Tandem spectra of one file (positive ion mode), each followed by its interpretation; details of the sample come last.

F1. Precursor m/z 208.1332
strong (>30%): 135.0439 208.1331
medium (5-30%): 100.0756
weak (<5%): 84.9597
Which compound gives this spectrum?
The ion is C12H18NO2+. Class: Benzene and substituted derivatives. Confidence 1.00. Observed at 6.2 min.
Peak assignments: 208.1331: precursor | 135.0439: C8H7O2+ (loss of C4H11N) | 100.0756: C5H10NO+

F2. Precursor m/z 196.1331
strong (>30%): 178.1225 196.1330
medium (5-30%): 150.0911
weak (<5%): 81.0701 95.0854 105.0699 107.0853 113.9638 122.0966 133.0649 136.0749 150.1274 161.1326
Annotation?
The ion is C11H18NO2+. Confidence 1.00. Observed at 6.2 min.
Peak assignments: 196.1330: precursor | 178.1225: C11H16NO+ (loss of H2O) | 150.0911: C9H12NO+ (loss of C2H6O) | 95.0854: C7H11+

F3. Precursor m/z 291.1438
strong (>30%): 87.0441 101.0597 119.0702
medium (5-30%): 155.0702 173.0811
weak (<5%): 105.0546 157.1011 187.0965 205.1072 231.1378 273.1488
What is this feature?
Likely formula C13H22O7 ([M+H]+, ion C13H23O7+). Confidence 0.98. Observed at 6.2 min.
Peak assignments: 205.1072: C9H17O5+ (loss of C4H6O2) | 173.0811: C8H13O4+ | 155.0702: C8H11O3+ | 119.0702: C5H11O3+ | 101.0597: C5H9O2+ | 87.0441: C4H7O2+

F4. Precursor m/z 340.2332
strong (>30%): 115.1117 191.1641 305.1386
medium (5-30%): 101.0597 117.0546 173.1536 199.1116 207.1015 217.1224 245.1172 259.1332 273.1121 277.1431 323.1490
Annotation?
The ion is C15H34NO7+. This ion alone may not settle the call. Confidence 0.92. Observed at 6.3 min.
Peak assignments: 191.1641: C10H23O3+ | 173.1536: C10H21O2+ | 117.0546: C5H9O3+ | 115.1117: C7H15O+ | 101.0597: C5H9O2+

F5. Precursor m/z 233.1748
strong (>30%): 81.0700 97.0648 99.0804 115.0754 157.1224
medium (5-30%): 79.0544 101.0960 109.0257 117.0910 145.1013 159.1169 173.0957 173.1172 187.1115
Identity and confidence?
The ion is C12H25O4+. Confidence 0.99. Observed at 6.3 min.
Peak assignments: 173.1172: C9H17O3+ (loss of C3H8O) | 157.1224: C9H17O2+ (loss of C3H8O2) | 145.1013: C11H13+ (loss of CH12O4) | 117.0910: C6H13O2+ | 115.0754: C6H11O2+ | 101.0960: C6H13O+ | 99.0804: C6H11O+ | 97.0648: C6H9O+ | 81.0700: C6H9+ | 79.0544: C6H7+

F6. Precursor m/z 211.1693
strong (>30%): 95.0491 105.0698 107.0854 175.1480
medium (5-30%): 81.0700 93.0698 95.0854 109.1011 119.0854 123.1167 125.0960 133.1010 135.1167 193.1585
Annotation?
Likely formula C13H22O2 ([M+H]+, ion C13H23O2+). Confidence 0.90. Observed at 6.3 min.
Peak assignments: 193.1585: C13H21O+ (loss of H2O) | 175.1480: C13H19+ (loss of 2 H2O) | 135.1167: C10H15+ (loss of C3H8O2) | 133.1010: C10H13+ (loss of C3H10O2) | 125.0960: C8H13O+ (loss of C5H10O) | 123.1167: C9H15+ (loss of C4H8O2) | 109.1011: C8H13+ | 107.0854: C8H11+ | 105.0698: C8H9+ | 95.0854: C7H11+ | 95.0491: C6H7O+ | 93.0698: C7H9+ | 81.0700: C6H9+

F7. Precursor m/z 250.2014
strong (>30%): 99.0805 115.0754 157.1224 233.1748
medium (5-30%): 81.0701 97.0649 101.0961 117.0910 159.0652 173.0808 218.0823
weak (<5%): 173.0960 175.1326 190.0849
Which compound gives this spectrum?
Likely formula C12H24O4 ([M+NH4]+, ion C12H28NO4+). Confidence 0.97. Observed at 6.3 min.
Peak assignments: 233.1748: C12H25O4+ (loss of NH3) | 157.1224: C9H17O2+ (loss of C3H11NO2) | 117.0910: C6H13O2+ | 115.0754: C6H11O2+ | 101.0961: C6H13O+ | 99.0805: C6H11O+ | 97.0649: C6H9O+ | 81.0701: C6H9+

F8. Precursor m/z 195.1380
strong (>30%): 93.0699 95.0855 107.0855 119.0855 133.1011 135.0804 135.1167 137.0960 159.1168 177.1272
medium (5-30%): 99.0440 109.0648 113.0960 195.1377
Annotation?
The ion is C12H19O2+. Confidence 1.00. Observed at 6.3 min.
Peak assignments: 195.1377: precursor | 177.1272: C12H17O+ (loss of H2O) | 159.1168: C12H15+ (loss of 2 H2O) | 137.0960: C9H13O+ (loss of C3H6O) | 135.1167: C10H15+ (loss of C2H4O2) | 135.0804: C9H11O+ (loss of C3H8O) | 133.1011: C10H13+ (loss of C2H6O2) | 119.0855: C9H11+ (loss of C3H8O2) | 113.0960: C7H13O+ (loss of C5H6O) | 109.0648: C7H9O+ (loss of C5H10O) | 107.0855: C8H11+ (loss of C4H8O2) | 99.0440: C5H7O2+ (loss of C7H12) | 95.0855: C7H11+ | 93.0699: C7H9+

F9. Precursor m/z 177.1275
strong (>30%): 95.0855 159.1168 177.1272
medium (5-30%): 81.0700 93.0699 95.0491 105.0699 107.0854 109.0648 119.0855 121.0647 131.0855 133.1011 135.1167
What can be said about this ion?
The ion is C12H17O+. Confidence 1.00. Observed at 6.3 min.
Peak assignments: 177.1272: precursor | 159.1168: C12H15+ (loss of H2O) | 135.1167: C10H15+ (loss of C2H2O) | 133.1011: C10H13+ (loss of C2H4O) | 131.0855: C10H11+ (loss of C2H6O) | 121.0647: C8H9O+ (loss of C4H8) | 119.0855: C9H11+ (loss of C3H6O) | 109.0648: C7H9O+ (loss of C5H8) | 107.0854: C8H11+ (loss of C4H6O) | 105.0699: C8H9+ (loss of C4H8O) | 95.0855: C7H11+ (loss of C5H6O) | 95.0491: C6H7O+ (loss of C6H10) | 93.0699: C7H9+ (loss of C5H8O) | 81.0700: C6H9+ (loss of C6H8O)

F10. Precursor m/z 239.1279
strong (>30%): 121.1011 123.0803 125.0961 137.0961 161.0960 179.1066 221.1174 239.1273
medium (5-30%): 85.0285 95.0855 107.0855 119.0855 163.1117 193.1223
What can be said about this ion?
Likely formula C13H18O4 ([M+H]+, ion C13H19O4+). Confidence 0.79. Observed at 6.4 min.
Peak assignments: 239.1273: precursor | 221.1174: C13H17O3+ (loss of H2O) | 193.1223: C12H17O2+ (loss of CH2O2) | 179.1066: C11H15O2+ (loss of C2H4O2) | 163.1117: C11H15O+ (loss of C2H4O3) | 161.0960: C11H13O+ (loss of C2H6O3) | 137.0961: C9H13O+ | 125.0961: C8H13O+ | 123.0803: C8H11O+ | 121.1011: C9H13+ | 119.0855: C9H11+ | 107.0855: C8H11+ | 95.0855: C7H11+ | 85.0285: C4H5O2+

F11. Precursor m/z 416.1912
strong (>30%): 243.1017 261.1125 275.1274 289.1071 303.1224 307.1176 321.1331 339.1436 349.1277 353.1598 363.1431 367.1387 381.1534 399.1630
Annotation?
The ion is C19H30NO9+. Confidence 1.00. Observed at 6.4 min.
Peak assignments: 381.1534: C19H25O8+ (loss of H2O + NH3) | 367.1387: C18H23O8+ (loss of CH7NO) | 363.1431: C19H23O7+ (loss of 2 H2O + NH3) | 353.1598: C18H25O7+ (loss of CH5NO2) | 349.1277: C18H21O7+ (loss of CH9NO2) | 339.1436: C17H23O7+ (loss of C2H7NO2) | 321.1331: C17H21O6+ (loss of C2H9NO3) | 307.1176: C16H19O6+ | 303.1224: C17H19O5+ | 289.1071: C16H17O5+ | 275.1274: C16H19O4+

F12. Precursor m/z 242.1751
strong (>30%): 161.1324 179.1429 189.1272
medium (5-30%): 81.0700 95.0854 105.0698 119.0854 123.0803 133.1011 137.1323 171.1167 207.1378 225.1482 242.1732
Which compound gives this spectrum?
The ion is C13H24NO3+. Confidence 0.99. Observed at 6.4 min.
Peak assignments: 242.1732: precursor | 225.1482: C13H21O3+ (loss of NH3) | 207.1378: C13H19O2+ (loss of H2O + NH3) | 189.1272: C13H17O+ (loss of 2 H2O + NH3) | 179.1429: C12H19O+ (loss of CH5NO2) | 171.1167: C13H15+ (loss of H9NO3) | 161.1324: C12H17+ (loss of CH7NO3) | 137.1323: C10H17+ | 133.1011: C10H13+ | 123.0803: C8H11O+ | 119.0854: C9H11+ | 105.0698: C8H9+ | 95.0854: C7H11+ | 81.0700: C6H9+

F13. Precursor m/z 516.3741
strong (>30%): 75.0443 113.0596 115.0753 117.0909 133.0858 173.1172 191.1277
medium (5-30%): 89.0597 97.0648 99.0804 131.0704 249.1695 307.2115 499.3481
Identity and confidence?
Likely formula C24H50O10 ([M+NH4]+, ion C24H54NO10+). Confidence 0.94. Observed at 6.5 min.
Peak assignments: 499.3481: C24H51O10+ (loss of NH3) | 249.1695: C12H25O5+ | 191.1277: C9H19O4+ | 173.1172: C9H17O3+ | 133.0858: C6H13O3+ | 131.0704: C6H11O3+ | 117.0909: C6H13O2+ | 115.0753: C6H11O2+ | 113.0596: C6H9O2+ | 99.0804: C6H11O+ | 97.0648: C6H9O+ | 89.0597: C4H9O2+ | 75.0443: C3H7O2+

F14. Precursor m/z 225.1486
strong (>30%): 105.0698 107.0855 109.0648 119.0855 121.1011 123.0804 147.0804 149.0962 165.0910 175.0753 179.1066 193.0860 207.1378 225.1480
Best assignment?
The ion is C13H21O3+. Confidence 1.00. Observed at 6.5 min.
Peak assignments: 225.1480: precursor | 207.1378: C13H19O2+ (loss of H2O) | 179.1066: C11H15O2+ (loss of C2H6O) | 165.0910: C10H13O2+ (loss of C3H8O) | 149.0962: C10H13O+ (loss of C3H8O2) | 147.0804: C10H11O+ (loss of C3H10O2) | 123.0804: C8H11O+ | 121.1011: C9H13+ | 119.0855: C9H11+ | 109.0648: C7H9O+ | 107.0855: C8H11+ | 105.0698: C8H9+

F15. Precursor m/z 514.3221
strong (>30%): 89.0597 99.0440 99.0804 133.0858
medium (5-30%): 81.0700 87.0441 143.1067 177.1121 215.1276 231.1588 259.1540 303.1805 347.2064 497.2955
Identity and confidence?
Likely formula C23H44O11 ([M+NH4]+, ion C23H48NO11+). Confidence 0.95. Observed at 6.5 min.
Peak assignments: 497.2955: C23H45O11+ (loss of NH3) | 259.1540: C13H23O5+ | 231.1588: C12H23O4+ | 215.1276: C11H19O4+ | 177.1121: C8H17O4+ | 143.1067: C8H15O2+ | 133.0858: C6H13O3+ | 99.0804: C6H11O+ | 99.0440: C5H7O2+ | 89.0597: C4H9O2+ | 87.0441: C4H7O2+ | 81.0700: C6H9+

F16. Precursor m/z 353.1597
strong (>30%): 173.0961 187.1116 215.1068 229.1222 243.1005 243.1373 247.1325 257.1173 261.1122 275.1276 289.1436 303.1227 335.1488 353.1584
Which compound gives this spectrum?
The ion is C18H25O7+. Confidence 1.00. Observed at 6.5 min.
Peak assignments: 353.1584: precursor | 335.1488: C18H23O6+ (loss of H2O) | 303.1227: C17H19O5+ (loss of CH6O2) | 289.1436: C17H21O4+ (loss of CH2O2 + H2O) | 275.1276: C16H19O4+ (loss of C2H6O3) | 261.1122: C15H17O4+ (loss of C3H8O3) | 257.1173: C16H17O3+ (loss of C2H8O4) | 247.1325: C15H19O3+ | 243.1373: C16H19O2+ | 243.1005: C15H15O3+ | 229.1222: C15H17O2+ | 215.1068: C14H15O2+ | 187.1116: C13H15O+ | 173.0961: C12H13O+

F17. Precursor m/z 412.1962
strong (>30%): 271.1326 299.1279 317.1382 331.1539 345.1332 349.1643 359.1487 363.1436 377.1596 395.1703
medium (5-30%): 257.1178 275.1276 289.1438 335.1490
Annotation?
Likely formula C20H26O8 ([M+NH4]+, ion C20H30NO8+). Confidence 0.97. Observed at 6.5 min.
Peak assignments: 395.1703: C20H27O8+ (loss of NH3) | 377.1596: C20H25O7+ (loss of H2O + NH3) | 363.1436: C19H23O7+ (loss of CH7NO) | 359.1487: C20H23O6+ (loss of 2 H2O + NH3) | 349.1643: C19H25O6+ (loss of CH5NO2) | 345.1332: C19H21O6+ (loss of CH9NO2) | 335.1490: C18H23O6+ (loss of C2H7NO2) | 331.1539: C19H23O5+ (loss of CH7NO3) | 317.1382: C18H21O5+ (loss of C2H9NO3) | 299.1279: C18H19O4+ | 289.1438: C17H21O4+ | 275.1276: C16H19O4+ | 271.1326: C17H19O3+

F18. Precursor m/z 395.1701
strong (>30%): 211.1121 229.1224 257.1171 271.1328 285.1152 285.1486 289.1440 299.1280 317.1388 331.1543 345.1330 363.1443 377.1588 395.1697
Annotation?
The ion is C20H27O8+. Confidence 1.00. Observed at 6.5 min.
Peak assignments: 395.1697: precursor | 377.1588: C20H25O7+ (loss of H2O) | 363.1443: C19H23O7+ (loss of CH4O) | 345.1330: C19H21O6+ (loss of CH6O2) | 331.1543: C19H23O5+ (loss of CH2O2 + H2O) | 317.1388: C18H21O5+ (loss of C2H6O3) | 299.1280: C18H19O4+ (loss of C2H8O4) | 289.1440: C17H21O4+ | 285.1486: C18H21O3+ | 271.1328: C17H19O3+ | 257.1171: C16H17O3+ | 229.1224: C15H17O2+ | 211.1121: C15H15O+

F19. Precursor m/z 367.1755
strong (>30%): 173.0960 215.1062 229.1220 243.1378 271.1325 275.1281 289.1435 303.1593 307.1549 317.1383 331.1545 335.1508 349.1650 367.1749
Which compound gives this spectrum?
Likely formula C19H26O7 ([M+H]+, ion C19H27O7+). Confidence 0.94. Observed at 6.5 min.
Peak assignments: 367.1749: precursor | 349.1650: C19H25O6+ (loss of H2O) | 331.1545: C19H23O5+ (loss of 2 H2O) | 317.1383: C18H21O5+ (loss of CH6O2) | 303.1593: C18H23O4+ (loss of CH2O2 + H2O) | 289.1435: C17H21O4+ (loss of C2H6O3) | 275.1281: C16H19O4+ (loss of C3H8O3) | 271.1325: C17H19O3+ (loss of C2H8O4) | 243.1378: C16H19O2+ | 229.1220: C15H17O2+ | 215.1062: C14H15O2+ | 173.0960: C12H13O+

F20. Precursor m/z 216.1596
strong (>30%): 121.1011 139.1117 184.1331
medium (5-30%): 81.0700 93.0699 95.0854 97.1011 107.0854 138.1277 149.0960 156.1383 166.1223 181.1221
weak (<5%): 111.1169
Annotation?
Likely formula C11H21NO3 ([M+H]+, ion C11H22NO3+). Class: Fatty Acyls. Confidence 1.00. Observed at 6.6 min.
Peak assignments: 184.1331: C10H18NO2+ (loss of CH4O) | 181.1221: C11H17O2+ (loss of H2O + NH3) | 166.1223: C10H16NO+ (loss of CH6O2) | 156.1383: C9H18NO+ (loss of C2H4O2) | 149.0960: C10H13O+ (loss of CH9NO2) | 139.1117: C9H15O+ (loss of C2H7NO2) | 138.1277: C9H16N+ (loss of C2H6O3) | 121.1011: C9H13+ (loss of C2H9NO3) | 111.1169: C8H15+ | 107.0854: C8H11+ | 97.1011: C7H13+ | 95.0854: C7H11+ | 93.0699: C7H9+ | 81.0700: C6H9+

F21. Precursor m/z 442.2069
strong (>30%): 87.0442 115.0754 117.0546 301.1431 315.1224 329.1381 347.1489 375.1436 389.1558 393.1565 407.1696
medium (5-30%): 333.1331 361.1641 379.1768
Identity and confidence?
Likely formula C21H28O9 ([M+NH4]+, ion C21H32NO9+). Confidence 0.93. Observed at 6.6 min.
Peak assignments: 407.1696: C21H27O8+ (loss of H2O + NH3) | 375.1436: C20H23O7+ (loss of CH9NO2) | 361.1641: C20H25O6+ (loss of CH7NO3) | 347.1489: C19H23O6+ (loss of C2H9NO3) | 333.1331: C18H21O6+ | 329.1381: C19H21O5+ | 315.1224: C18H19O5+ | 301.1431: C18H21O4+ | 117.0546: C5H9O3+ | 115.0754: C6H11O2+ | 87.0442: C4H7O2+

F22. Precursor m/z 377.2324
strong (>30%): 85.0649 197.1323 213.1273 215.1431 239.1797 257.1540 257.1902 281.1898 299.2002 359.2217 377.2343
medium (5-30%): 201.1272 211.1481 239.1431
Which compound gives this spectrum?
The ion is C22H33O5+. Confidence 1.00. Observed at 6.6 min.
Peak assignments: 377.2343: precursor | 359.2217: C22H31O4+ (loss of H2O) | 299.2002: C20H27O2+ (loss of C2H6O3) | 281.1898: C20H25O+ (loss of C2H8O4) | 257.1902: C18H25O+ | 257.1540: C17H21O2+ | 239.1797: C18H23+ | 215.1431: C15H19O+ | 213.1273: C15H17O+ | 211.1481: C16H19+ | 201.1272: C14H17O+ | 197.1323: C15H17+ | 85.0649: C5H9O+

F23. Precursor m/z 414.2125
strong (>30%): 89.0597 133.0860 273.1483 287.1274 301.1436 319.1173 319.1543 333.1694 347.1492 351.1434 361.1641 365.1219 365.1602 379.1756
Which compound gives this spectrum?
Likely formula C20H28O8 ([M+NH4]+, ion C20H32NO8+). Confidence 0.97. Observed at 6.6 min.
Peak assignments: 379.1756: C20H27O7+ (loss of H2O + NH3) | 365.1602: C19H25O7+ (loss of CH7NO) | 361.1641: C20H25O6+ (loss of 2 H2O + NH3) | 351.1434: C18H23O7+ (loss of C2H9NO) | 347.1492: C19H23O6+ (loss of CH9NO2) | 333.1694: C19H25O5+ (loss of CH7NO3) | 319.1543: C18H23O5+ (loss of C2H9NO3) | 319.1173: C17H19O6+ (loss of C3H13NO2) | 301.1436: C18H21O4+ | 287.1274: C17H19O4+ | 273.1483: C17H21O3+ | 133.0860: C6H13O3+ | 89.0597: C4H9O2+

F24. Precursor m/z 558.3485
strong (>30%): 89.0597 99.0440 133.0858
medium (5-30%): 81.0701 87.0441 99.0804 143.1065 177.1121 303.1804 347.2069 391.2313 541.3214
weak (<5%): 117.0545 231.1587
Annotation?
Likely formula C25H48O12 ([M+NH4]+, ion C25H52NO12+). Confidence 0.99. Observed at 6.6 min.
Peak assignments: 541.3214: C25H49O12+ (loss of NH3) | 303.1804: C15H27O6+ | 231.1587: C12H23O4+ | 177.1121: C8H17O4+ | 143.1065: C8H15O2+ | 133.0858: C6H13O3+ | 117.0545: C5H9O3+ | 99.0804: C6H11O+ | 99.0440: C5H7O2+ | 89.0597: C4H9O2+ | 87.0441: C4H7O2+ | 81.0701: C6H9+

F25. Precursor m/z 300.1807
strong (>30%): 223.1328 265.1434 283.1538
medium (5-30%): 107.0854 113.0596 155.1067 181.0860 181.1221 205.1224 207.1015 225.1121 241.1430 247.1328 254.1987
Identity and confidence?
The ion is C15H26NO5+. Confidence 1.00. Observed at 6.6 min.
Peak assignments: 283.1538: C15H23O5+ (loss of NH3) | 265.1434: C15H21O4+ (loss of H2O + NH3) | 247.1328: C15H19O3+ (loss of 2 H2O + NH3) | 241.1430: C13H21O4+ (loss of C2H5NO) | 225.1121: C12H17O4+ (loss of C3H9NO) | 223.1328: C13H19O3+ (loss of C2H7NO2) | 207.1015: C12H15O3+ (loss of C3H11NO2) | 205.1224: C13H17O2+ (loss of C2H9NO3) | 181.1221: C11H17O2+ | 181.0860: C10H13O3+ | 155.1067: C9H15O2+ | 113.0596: C6H9O2+ | 107.0854: C8H11+

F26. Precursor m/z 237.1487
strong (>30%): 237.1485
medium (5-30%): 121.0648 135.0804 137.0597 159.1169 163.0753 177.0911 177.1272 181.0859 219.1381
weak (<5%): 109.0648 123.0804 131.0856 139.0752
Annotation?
Likely formula C14H20O3 ([M+H]+, ion C14H21O3+). Confidence 0.90. Observed at 6.7 min.
Peak assignments: 237.1485: precursor | 219.1381: C14H19O2+ (loss of H2O) | 181.0859: C10H13O3+ (loss of C4H8) | 177.1272: C12H17O+ (loss of C2H4O2) | 177.0911: C11H13O2+ (loss of C3H8O) | 163.0753: C10H11O2+ (loss of C4H10O) | 159.1169: C12H15+ (loss of C2H6O3) | 139.0752: C8H11O2+ (loss of C6H10O) | 137.0597: C8H9O2+ | 135.0804: C9H11O+ | 131.0856: C10H11+ | 123.0804: C8H11O+ | 121.0648: C8H9O+ | 109.0648: C7H9O+

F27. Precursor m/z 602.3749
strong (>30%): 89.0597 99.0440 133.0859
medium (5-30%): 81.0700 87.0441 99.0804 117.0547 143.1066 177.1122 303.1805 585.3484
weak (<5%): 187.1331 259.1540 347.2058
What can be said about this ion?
Likely formula C27H52O13 ([M+NH4]+, ion C27H56NO13+). Confidence 1.00. Observed at 6.7 min.
Peak assignments: 585.3484: C27H53O13+ (loss of NH3) | 303.1805: C15H27O6+ | 187.1331: C10H19O3+ | 177.1122: C8H17O4+ | 143.1066: C8H15O2+ | 133.0859: C6H13O3+ | 117.0547: C5H9O3+ | 99.0804: C6H11O+ | 99.0440: C5H7O2+ | 89.0597: C4H9O2+ | 87.0441: C4H7O2+ | 81.0700: C6H9+

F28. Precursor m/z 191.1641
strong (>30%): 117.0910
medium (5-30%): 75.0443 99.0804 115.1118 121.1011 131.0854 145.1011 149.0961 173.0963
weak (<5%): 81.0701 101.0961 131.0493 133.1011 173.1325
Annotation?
Likely formula C10H22O3 ([M+H]+, ion C10H23O3+). Confidence 0.94. Observed at 6.7 min.
Peak assignments: 121.1011: C9H13+ (loss of CH10O3) | 117.0910: C6H13O2+ (loss of C4H10O) | 115.1118: C7H15O+ (loss of C3H8O2) | 101.0961: C6H13O+ (loss of C4H10O2) | 99.0804: C6H11O+ (loss of C4H12O2) | 81.0701: C6H9+ | 75.0443: C3H7O2+

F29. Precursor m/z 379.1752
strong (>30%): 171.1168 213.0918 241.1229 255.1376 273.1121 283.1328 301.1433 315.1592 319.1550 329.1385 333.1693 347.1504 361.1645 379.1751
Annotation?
The ion is C20H27O7+. Confidence 1.00. Observed at 6.7 min.
Peak assignments: 379.1751: precursor | 361.1645: C20H25O6+ (loss of H2O) | 333.1693: C19H25O5+ (loss of CH2O2) | 329.1385: C19H21O5+ (loss of CH6O2) | 315.1592: C19H23O4+ (loss of CH2O2 + H2O) | 301.1433: C18H21O4+ (loss of C2H6O3) | 283.1328: C18H19O3+ (loss of C2H8O4) | 273.1121: C16H17O4+ | 255.1376: C17H19O2+ | 241.1229: C16H17O2+ | 213.0918: C14H13O2+ | 171.1168: C13H15+

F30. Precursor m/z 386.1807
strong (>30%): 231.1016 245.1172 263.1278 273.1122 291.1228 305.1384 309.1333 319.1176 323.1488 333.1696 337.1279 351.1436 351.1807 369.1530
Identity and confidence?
Likely formula C18H24O8 ([M+NH4]+, ion C18H28NO8+). Confidence 0.99. Observed at 6.7 min.
Peak assignments: 351.1436: C18H23O7+ (loss of H2O + NH3) | 337.1279: C17H21O7+ (loss of CH7NO) | 323.1488: C17H23O6+ (loss of CH5NO2) | 319.1176: C17H19O6+ (loss of CH9NO2) | 309.1333: C16H21O6+ (loss of C2H7NO2) | 305.1384: C17H21O5+ (loss of CH7NO3) | 291.1228: C16H19O5+ (loss of C2H9NO3) | 273.1122: C16H17O4+ | 263.1278: C15H19O4+ | 245.1172: C15H17O3+

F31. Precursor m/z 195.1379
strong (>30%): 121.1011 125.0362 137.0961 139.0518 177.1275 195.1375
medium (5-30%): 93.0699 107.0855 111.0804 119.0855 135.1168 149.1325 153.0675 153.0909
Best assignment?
Likely formula C12H18O2 ([M+H]+, ion C12H19O2+). Confidence 0.92. Observed at 6.8 min.
Peak assignments: 195.1375: precursor | 177.1275: C12H17O+ (loss of H2O) | 153.0909: C9H13O2+ (loss of C3H6) | 149.1325: C11H17+ (loss of CH2O2) | 137.0961: C9H13O+ (loss of C3H6O) | 135.1168: C10H15+ (loss of C2H4O2) | 121.1011: C9H13+ (loss of C3H6O2) | 119.0855: C9H11+ (loss of C3H8O2) | 111.0804: C7H11O+ (loss of C5H8O) | 107.0855: C8H11+ (loss of C4H8O2) | 93.0699: C7H9+

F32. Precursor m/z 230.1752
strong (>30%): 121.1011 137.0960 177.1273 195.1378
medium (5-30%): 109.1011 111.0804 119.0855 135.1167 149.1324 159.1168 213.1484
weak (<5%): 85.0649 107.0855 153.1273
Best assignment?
Likely formula C12H20O3 ([M+NH4]+, ion C12H24NO3+). Class: Lactones. Confidence 0.97. Observed at 6.8 min.
Peak assignments: 213.1484: C12H21O3+ (loss of NH3) | 195.1378: C12H19O2+ (loss of H2O + NH3) | 177.1273: C12H17O+ (loss of 2 H2O + NH3) | 159.1168: C12H15+ (loss of H9NO3) | 153.1273: C10H17O+ (loss of C2H7NO2) | 149.1324: C11H17+ (loss of CH7NO3) | 137.0960: C9H13O+ (loss of C3H11NO2) | 135.1167: C10H15+ (loss of C2H9NO3) | 121.1011: C9H13+ | 119.0855: C9H11+ | 111.0804: C7H11O+ | 109.1011: C8H13+ | 107.0855: C8H11+

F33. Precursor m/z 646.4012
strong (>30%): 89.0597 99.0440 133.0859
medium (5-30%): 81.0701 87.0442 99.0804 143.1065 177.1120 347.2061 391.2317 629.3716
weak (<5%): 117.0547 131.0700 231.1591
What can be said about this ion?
Likely formula C29H56O14 ([M+NH4]+, ion C29H60NO14+). Class: Carboxylic acids and derivatives. Confidence 0.98. Observed at 6.8 min.
Ranked candidates for C29H56O14 [M+NH4]+: 0.21 C#CCOCCOCCOCCOCCOCCOCCOCCOCCOCCOCCOCCOCCOCCO | 0.79 other
Peak assignments: 347.2061: C17H31O7+ | 177.1120: C8H17O4+ | 143.1065: C8H15O2+ | 133.0859: C6H13O3+ | 131.0700: C6H11O3+ | 117.0547: C5H9O3+ | 99.0804: C6H11O+ | 99.0440: C5H7O2+ | 89.0597: C4H9O2+ | 87.0442: C4H7O2+ | 81.0701: C6H9+

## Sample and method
Source given for the study: environmental samples
Acquired on: Q Exactive
Preparation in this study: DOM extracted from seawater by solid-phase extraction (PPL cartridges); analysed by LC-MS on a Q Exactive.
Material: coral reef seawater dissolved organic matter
Setting: coral reef
Method: Q Exactive LC-MS
Extract: solid-phase extraction (PPL)
Data set: DOM - Curacao Coral Reef
MassIVE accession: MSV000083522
